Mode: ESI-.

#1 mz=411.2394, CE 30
above 50% of base peak:
411.236 [precursor]
4-15%:
393.227 [C22H33O6- (loss of H2O)], 96.960, 349.237 [C21H33O4- (loss of CH2O3)], 367.248 [C21H35O5- (loss of CO2)]
below 4%:
375.216 [C22H31O5- (loss of 2 H2O)], 83.050 [C5H7O-], 221.190, 115.040 [C5H7O3-], 209.939, 265.180 [C16H25O3-]
What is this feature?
The ion is C22H35O7-. Likely class: Fatty Acyls. Confidence 0.92. Retention 678 s.

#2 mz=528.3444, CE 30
above 50% of base peak:
528.345 [precursor]
15-50%:
154.062 [C6H8N3O2-], 110.072 [C5H8N3-]
4-15%:
67.983, 67.988, 61.988
below 4%:
466.345 [C29H44N3O2- (loss of CH2O3)], 96.960, 97.092, 510.328, 137.036 [C6H5N2O2-], 71.063
What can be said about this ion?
The ion is C30H46N3O5-. Confidence 1.00. Retention 679 s.

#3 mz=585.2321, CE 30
above 50% of base peak:
59.014 [C2H3O2-]
15-50%:
127.001 [C3H4NaO4-], 585.228 [precursor]
4-15%:
517.246 [C28H37O9- (loss of CHNaO2)], 457.224 [C26H33O7-], 61.988, 355.192 [C22H27O4-]
below 4%:
468.762, 95.981, 149.097
What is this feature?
Likely formula C28H38O9 ([M-H+HCOONa]-, ion C29H38NaO11-). This ion alone may not settle the call. Confidence 0.91. Retention 680 s.

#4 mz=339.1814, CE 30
above 50% of base peak:
339.181 [precursor]
15-50%:
321.170 [C18H25O5- (loss of H2O)]
4-15%:
277.181 [C17H25O3- (loss of CH2O3)], 295.192 [C17H27O4- (loss of CO2)], 233.190 [C16H25O-]
below 4%:
57.034 [C3H5O-], 259.172, 141.076, 251.201 [C16H27O2- (loss of C2O4)], 97.066 [C6H9O-], 59.956, 231.933, 57.051, 137.098 [C9H13O-], 216.239, 64.030
Best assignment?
Likely formula C18H28O6 ([M-H]-, ion C18H27O6-). Confidence 0.95. Retention 680 s.

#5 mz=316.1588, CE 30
above 50% of base peak:
316.159 [precursor]
4-15%:
79.957, 138.023 [C3H8NO3S-], 106.981 [C2H3O3S-], 67.918
below 4%:
80.965 [HO3S-], 72.045 [C3H6NO-], 179.035
Identity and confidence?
Likely formula C15H27NO4S ([M-H]-, ion C15H26NO4S-). Confidence 0.92. Retention 681 s.

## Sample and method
Instrument: Thermo Scientific Q Exactive Plus
MassIVE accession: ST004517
